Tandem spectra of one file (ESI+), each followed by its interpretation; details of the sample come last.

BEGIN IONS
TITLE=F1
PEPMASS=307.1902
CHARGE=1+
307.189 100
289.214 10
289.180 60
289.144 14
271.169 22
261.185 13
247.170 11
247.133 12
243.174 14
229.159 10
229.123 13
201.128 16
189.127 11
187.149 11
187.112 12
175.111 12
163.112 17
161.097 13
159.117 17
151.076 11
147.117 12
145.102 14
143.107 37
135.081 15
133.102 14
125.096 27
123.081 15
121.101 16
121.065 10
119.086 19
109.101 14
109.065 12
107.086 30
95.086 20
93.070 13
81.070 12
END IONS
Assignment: Level 3: related to the [M+H]+ ion of parthenolide, C=C1C(=O)OC2C1CCC(C)=CCCC1(C)OC21, with +C3H6O (+58.0419 Da). Formula C18H26O4, [M+H]+. The formula is firmer than the structure. RT 8.2 min.
Peak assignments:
  81.070 = C6H9+
  93.070 = C7H9+
  95.086 = C7H11+
  107.086 = C8H11+
  109.065 = C7H9O+ (C11H18O3 lost)
  109.101 = C8H13+ (C10H14O4 lost)
  119.086 = C9H11+ (C9H16O4 lost)
  121.065 = C8H9O+ (C10H18O3 lost)
  123.081 = C8H11O+ (C10H16O3 lost)
  125.096 = C8H13O+ (C10H14O3 lost)
  133.102 = C10H13+ (C8H14O4 lost)
  145.102 = C11H13+ (C7H14O4 lost)
  147.117 = C11H15+ (C7H12O4 lost)
  151.076 = C9H11O2+ (C9H16O2 lost)
  159.117 = C12H15+ (C6H12O4 lost)
  161.097 = C11H13O+ (C7H14O3 lost)
  163.112 = C11H15O+ (C7H12O3 lost)
  175.111 = C12H15O+ (C6H12O3 lost)
  187.112 = C13H15O+ (C5H12O3 lost)
  187.149 = C14H19+ (C4H8O4 lost)
  189.127 = C13H17O+ (C5H10O3 lost)
  201.128 = C14H17O+ (C4H10O3 lost)
  229.123 = C15H17O2+ (C3H10O2 lost)
  229.159 = C16H21O+ (C2H6O3 lost)
  243.174 = C17H23O+ (CH2O2 + H2O lost)
  247.133 = C15H19O3+ (C3H8O lost)
  247.170 = C16H23O2+ (C2H4O2 lost)
  261.185 = C17H25O2+ (CH2O2 lost)
  271.169 = C18H23O2+ (2 H2O lost)
  289.180 = C18H25O3+ (H2O lost)
  307.189 = precursor

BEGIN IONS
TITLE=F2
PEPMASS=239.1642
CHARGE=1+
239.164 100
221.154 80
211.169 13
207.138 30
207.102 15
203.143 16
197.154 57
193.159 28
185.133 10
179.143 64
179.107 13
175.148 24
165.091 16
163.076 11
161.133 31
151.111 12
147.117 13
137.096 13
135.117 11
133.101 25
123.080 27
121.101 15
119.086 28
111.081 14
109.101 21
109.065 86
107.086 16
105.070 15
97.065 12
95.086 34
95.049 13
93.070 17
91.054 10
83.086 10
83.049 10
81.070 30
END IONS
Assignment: Ion formula C14H23O3+; adduct and structure open. RT 8.3 min.
Peak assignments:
  81.070 = C6H9+ (C8H14O3 lost)
  83.049 = C5H7O+ (C9H16O2 lost)
  83.086 = C6H11+ (C8H12O3 lost)
  91.054 = C7H7+ (C7H16O3 lost)
  93.070 = C7H9+ (C7H14O3 lost)
  95.049 = C6H7O+ (C8H16O2 lost)
  95.086 = C7H11+ (C7H12O3 lost)
  97.065 = C6H9O+ (C8H14O2 lost)
  105.070 = C8H9+ (C6H14O3 lost)
  107.086 = C8H11+ (C6H12O3 lost)
  109.065 = C7H9O+ (C7H14O2 lost)
  109.101 = C8H13+ (C6H10O3 lost)
  111.081 = C7H11O+ (C7H12O2 lost)
  119.086 = C9H11+ (C5H12O3 lost)
  123.080 = C8H11O+ (C6H12O2 lost)
  133.101 = C10H13+ (C4H10O3 lost)
  135.117 = C10H15+ (C4H8O3 lost)
  137.096 = C9H13O+ (C5H10O2 lost)
  147.117 = C11H15+ (C3H8O3 lost)
  151.111 = C10H15O+ (C4H8O2 lost)
  161.133 = C12H17+ (C2H6O3 lost)
  165.091 = C10H13O2+ (C4H10O lost)
  175.148 = C13H19+ (CH2O2 + H2O lost)
  179.107 = C11H15O2+ (C3H8O lost)
  179.143 = C12H19O+ (C2H4O2 lost)
  185.133 = C14H17+ (3 H2O lost)
  193.159 = C13H21O+ (CH2O2 lost)
  197.154 = C12H21O2+ (C2H2O lost)
  203.143 = C14H19O+ (2 H2O lost)
  207.138 = C13H19O2+ (CH4O lost)
  211.169 = C13H23O2+ (CO lost)
  221.154 = C14H21O2+ (H2O lost)
  239.164 = precursor

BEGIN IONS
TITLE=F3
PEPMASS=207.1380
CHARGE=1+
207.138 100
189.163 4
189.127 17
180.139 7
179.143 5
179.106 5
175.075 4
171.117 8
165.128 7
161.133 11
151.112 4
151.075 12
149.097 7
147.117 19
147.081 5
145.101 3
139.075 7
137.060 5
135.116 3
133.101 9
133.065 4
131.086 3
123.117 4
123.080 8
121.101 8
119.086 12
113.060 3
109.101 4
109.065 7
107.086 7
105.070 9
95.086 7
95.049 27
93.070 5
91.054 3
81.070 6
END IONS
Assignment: Ion formula C13H19O2+; adduct and structure open. RT 8.2 min.
Peak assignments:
  81.070 = C6H9+ (C7H10O2 lost)
  91.054 = C7H7+ (C6H12O2 lost)
  93.070 = C7H9+ (C6H10O2 lost)
  95.049 = C6H7O+ (C7H12O lost)
  95.086 = C7H11+ (C6H8O2 lost)
  105.070 = C8H9+ (C5H10O2 lost)
  107.086 = C8H11+ (C5H8O2 lost)
  109.065 = C7H9O+ (C6H10O lost)
  109.101 = C8H13+ (C5H6O2 lost)
  113.060 = C6H9O2+ (C7H10 lost)
  119.086 = C9H11+ (C4H8O2 lost)
  123.080 = C8H11O+ (C5H8O lost)
  123.117 = C9H15+ (C4H4O2 lost)
  131.086 = C10H11+ (C3H8O2 lost)
  133.065 = C9H9O+ (C4H10O lost)
  133.101 = C10H13+ (C3H6O2 lost)
  135.116 = C10H15+ (C3H4O2 lost)
  137.060 = C8H9O2+ (C5H10 lost)
  139.075 = C8H11O2+ (C5H8 lost)
  145.101 = C11H13+ (C2H6O2 lost)
  147.081 = C10H11O+ (C3H8O lost)
  147.117 = C11H15+ (C2H4O2 lost)
  149.097 = C10H13O+ (C3H6O lost)
  151.075 = C9H11O2+ (C4H8 lost)
  151.112 = C10H15O+ (C3H4O lost)
  161.133 = C12H17+ (CH2O2 lost)
  165.128 = C11H17O+ (C2H2O lost)
  171.117 = C13H15+ (2 H2O lost)
  179.106 = C11H15O2+ (C2H4 lost)
  179.143 = C12H19O+ (CO lost)
  189.127 = C13H17O+ (H2O lost)
  207.138 = precursor

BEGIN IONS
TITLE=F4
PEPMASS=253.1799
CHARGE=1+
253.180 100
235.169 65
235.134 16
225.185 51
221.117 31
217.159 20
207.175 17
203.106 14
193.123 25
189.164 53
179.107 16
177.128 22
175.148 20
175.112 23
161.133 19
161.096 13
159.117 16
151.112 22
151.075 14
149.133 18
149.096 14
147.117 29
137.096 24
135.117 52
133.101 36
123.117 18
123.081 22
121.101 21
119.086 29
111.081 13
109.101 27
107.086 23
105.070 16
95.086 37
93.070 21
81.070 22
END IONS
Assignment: Ion formula C15H25O3+; adduct and structure open. RT 8.3 min.
Peak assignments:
  81.070 = C6H9+ (C9H16O3 lost)
  93.070 = C7H9+ (C8H16O3 lost)
  95.086 = C7H11+ (C8H14O3 lost)
  105.070 = C8H9+ (C7H16O3 lost)
  107.086 = C8H11+ (C7H14O3 lost)
  109.101 = C8H13+ (C7H12O3 lost)
  111.081 = C7H11O+ (C8H14O2 lost)
  119.086 = C9H11+ (C6H14O3 lost)
  123.081 = C8H11O+ (C7H14O2 lost)
  123.117 = C9H15+ (C6H10O3 lost)
  133.101 = C10H13+ (C5H12O3 lost)
  135.117 = C10H15+ (C5H10O3 lost)
  137.096 = C9H13O+ (C6H12O2 lost)
  147.117 = C11H15+ (C4H10O3 lost)
  149.096 = C10H13O+ (C5H12O2 lost)
  149.133 = C11H17+ (C4H8O3 lost)
  151.075 = C9H11O2+ (C6H14O lost)
  151.112 = C10H15O+ (C5H10O2 lost)
  159.117 = C12H15+ (C3H10O3 lost)
  161.133 = C12H17+ (C3H8O3 lost)
  175.112 = C12H15O+ (C3H10O2 lost)
  175.148 = C13H19+ (C2H6O3 lost)
  177.128 = C12H17O+ (C3H8O2 lost)
  179.107 = C11H15O2+ (C4H10O lost)
  189.164 = C14H21+ (CH2O2 + H2O lost)
  193.123 = C12H17O2+ (C3H8O lost)
  207.175 = C14H23O+ (CH2O2 lost)
  217.159 = C15H21O+ (2 H2O lost)
  225.185 = C14H25O2+ (CO lost)
  235.169 = C15H23O2+ (H2O lost)
  253.180 = precursor

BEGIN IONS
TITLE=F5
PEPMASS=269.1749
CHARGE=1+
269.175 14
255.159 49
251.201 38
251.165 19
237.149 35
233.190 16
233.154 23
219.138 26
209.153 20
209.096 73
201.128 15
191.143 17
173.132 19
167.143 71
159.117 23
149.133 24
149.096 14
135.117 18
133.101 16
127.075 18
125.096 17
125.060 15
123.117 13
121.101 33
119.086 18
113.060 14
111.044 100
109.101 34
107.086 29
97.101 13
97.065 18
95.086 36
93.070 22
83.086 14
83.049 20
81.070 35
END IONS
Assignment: Ion formula C15H25O4+; adduct and structure open. RT 8.3 min.
Peak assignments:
  81.070 = C6H9+ (C9H16O4 lost)
  83.049 = C5H7O+ (C10H18O3 lost)
  83.086 = C6H11+ (C9H14O4 lost)
  93.070 = C7H9+ (C8H16O4 lost)
  95.086 = C7H11+ (C8H14O4 lost)
  97.065 = C6H9O+ (C9H16O3 lost)
  97.101 = C7H13+ (C8H12O4 lost)
  107.086 = C8H11+ (C7H14O4 lost)
  109.101 = C8H13+ (C7H12O4 lost)
  111.044 = C6H7O2+ (C9H18O2 lost)
  113.060 = C6H9O2+ (C9H16O2 lost)
  119.086 = C9H11+ (C6H14O4 lost)
  123.117 = C9H15+ (C6H10O4 lost)
  125.060 = C7H9O2+ (C8H16O2 lost)
  125.096 = C8H13O+ (C7H12O3 lost)
  127.075 = C7H11O2+ (C8H14O2 lost)
  133.101 = C10H13+ (C5H12O4 lost)
  135.117 = C10H15+ (C5H10O4 lost)
  149.096 = C10H13O+ (C5H12O3 lost)
  149.133 = C11H17+ (C4H8O4 lost)
  159.117 = C12H15+ (C3H10O4 lost)
  167.143 = C11H19O+ (C4H6O3 lost)
  173.132 = C13H17+ (C2H8O4 lost)
  191.143 = C13H19O+ (C2H6O3 lost)
  201.128 = C14H17O+ (CH8O3 lost)
  209.153 = C13H21O2+ (C2H4O2 lost)
  219.138 = C14H19O2+ (CH6O2 lost)
  233.154 = C15H21O2+ (2 H2O lost)
  237.149 = C14H21O3+ (CH4O lost)
  251.165 = C15H23O3+ (H2O lost)
  255.159 = C14H23O4+ (CH2 lost)
  269.175 = precursor

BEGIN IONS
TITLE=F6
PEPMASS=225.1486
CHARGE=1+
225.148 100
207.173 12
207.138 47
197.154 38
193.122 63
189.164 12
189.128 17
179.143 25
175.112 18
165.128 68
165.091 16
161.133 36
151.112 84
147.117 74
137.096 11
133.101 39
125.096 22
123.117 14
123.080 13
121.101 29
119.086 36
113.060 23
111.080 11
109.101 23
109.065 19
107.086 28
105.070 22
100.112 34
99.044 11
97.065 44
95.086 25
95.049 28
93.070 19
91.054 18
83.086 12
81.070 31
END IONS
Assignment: Ion formula C13H21O3+; adduct and structure open. RT 8.3 min.
Peak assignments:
  81.070 = C6H9+ (C7H12O3 lost)
  83.086 = C6H11+ (C7H10O3 lost)
  91.054 = C7H7+ (C6H14O3 lost)
  93.070 = C7H9+ (C6H12O3 lost)
  95.049 = C6H7O+ (C7H14O2 lost)
  95.086 = C7H11+ (C6H10O3 lost)
  97.065 = C6H9O+ (C7H12O2 lost)
  99.044 = C5H7O2+ (C8H14O lost)
  105.070 = C8H9+ (C5H12O3 lost)
  107.086 = C8H11+ (C5H10O3 lost)
  109.065 = C7H9O+ (C6H12O2 lost)
  109.101 = C8H13+ (C5H8O3 lost)
  111.080 = C7H11O+ (C6H10O2 lost)
  113.060 = C6H9O2+ (C7H12O lost)
  119.086 = C9H11+ (C4H10O3 lost)
  123.080 = C8H11O+ (C5H10O2 lost)
  123.117 = C9H15+ (C4H6O3 lost)
  125.096 = C8H13O+ (C5H8O2 lost)
  133.101 = C10H13+ (C3H8O3 lost)
  137.096 = C9H13O+ (C4H8O2 lost)
  147.117 = C11H15+ (C2H6O3 lost)
  151.112 = C10H15O+ (C3H6O2 lost)
  161.133 = C12H17+ (CH2O2 + H2O lost)
  165.091 = C10H13O2+ (C3H8O lost)
  165.128 = C11H17O+ (C2H4O2 lost)
  175.112 = C12H15O+ (CH6O2 lost)
  179.143 = C12H19O+ (CH2O2 lost)
  189.128 = C13H17O+ (2 H2O lost)
  193.122 = C12H17O2+ (CH4O lost)
  197.154 = C12H21O2+ (CO lost)
  207.138 = C13H19O2+ (H2O lost)
  225.148 = precursor
Structure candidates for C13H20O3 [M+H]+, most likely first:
  0.19 Methyl jasmonate, CCC=CCC1C(=O)CCC1CC(=O)OC
  0.81 something else

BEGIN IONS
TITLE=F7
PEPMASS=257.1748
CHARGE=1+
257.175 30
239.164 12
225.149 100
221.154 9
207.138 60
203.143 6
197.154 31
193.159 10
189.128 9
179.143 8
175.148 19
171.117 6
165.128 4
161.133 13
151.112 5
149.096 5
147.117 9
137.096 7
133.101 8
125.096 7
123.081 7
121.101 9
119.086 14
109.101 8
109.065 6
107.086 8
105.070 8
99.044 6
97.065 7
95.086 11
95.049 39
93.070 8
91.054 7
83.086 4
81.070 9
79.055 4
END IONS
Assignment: Ion formula C14H25O4+; adduct and structure open. RT 8.2 min.
Peak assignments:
  79.055 = C6H7+ (C8H18O4 lost)
  81.070 = C6H9+ (C8H16O4 lost)
  83.086 = C6H11+ (C8H14O4 lost)
  91.054 = C7H7+ (C7H18O4 lost)
  93.070 = C7H9+ (C7H16O4 lost)
  95.049 = C6H7O+ (C8H18O3 lost)
  95.086 = C7H11+ (C7H14O4 lost)
  97.065 = C6H9O+ (C8H16O3 lost)
  99.044 = C5H7O2+ (C9H18O2 lost)
  105.070 = C8H9+ (C6H16O4 lost)
  107.086 = C8H11+ (C6H14O4 lost)
  109.065 = C7H9O+ (C7H16O3 lost)
  109.101 = C8H13+ (C6H12O4 lost)
  119.086 = C9H11+ (C5H14O4 lost)
  123.081 = C8H11O+ (C6H14O3 lost)
  125.096 = C8H13O+ (C6H12O3 lost)
  133.101 = C10H13+ (C4H12O4 lost)
  137.096 = C9H13O+ (C5H12O3 lost)
  147.117 = C11H15+ (C3H10O4 lost)
  151.112 = C10H15O+ (C4H10O3 lost)
  161.133 = C12H17+ (C2H8O4 lost)
  165.128 = C11H17O+ (C3H8O3 lost)
  171.117 = C13H15+ (CH10O4 lost)
  175.148 = C13H19+ (CH6O4 lost)
  179.143 = C12H19O+ (C2H6O3 lost)
  189.128 = C13H17O+ (CH8O3 lost)
  193.159 = C13H21O+ (CH2O2 + H2O lost)
  197.154 = C12H21O2+ (C2H4O2 lost)
  203.143 = C14H19O+ (3 H2O lost)
  207.138 = C13H19O2+ (CH6O2 lost)
  221.154 = C14H21O2+ (2 H2O lost)
  225.149 = C13H21O3+ (CH4O lost)
  239.164 = C14H23O3+ (H2O lost)
  257.175 = precursor

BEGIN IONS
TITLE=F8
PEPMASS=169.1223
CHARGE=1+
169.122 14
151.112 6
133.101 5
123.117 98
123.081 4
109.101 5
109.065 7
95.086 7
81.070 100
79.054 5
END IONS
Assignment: Ion formula C10H17O2+; adduct and structure open. May be an in-source fragment. RT 8.3 min.
Peak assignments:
  79.054 = C6H7+ (C4H10O2 lost)
  81.070 = C6H9+ (C4H8O2 lost)
  95.086 = C7H11+ (C3H6O2 lost)
  109.065 = C7H9O+ (C3H8O lost)
  109.101 = C8H13+ (C2H4O2 lost)
  123.117 = C9H15+ (CH2O2 lost)
  133.101 = C10H13+ (2 H2O lost)
  151.112 = C10H15O+ (H2O lost)
  169.122 = precursor

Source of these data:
Acquired on: Q Exactive
Preparation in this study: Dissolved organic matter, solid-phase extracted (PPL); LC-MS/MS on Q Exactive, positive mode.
Run details: material: dissolved organic matter; method: Q Exactive, positive mode, MS2
Title: DOM Interlab-LCMS Lab1
Keywords: DOM, Interlab compariso
Accession: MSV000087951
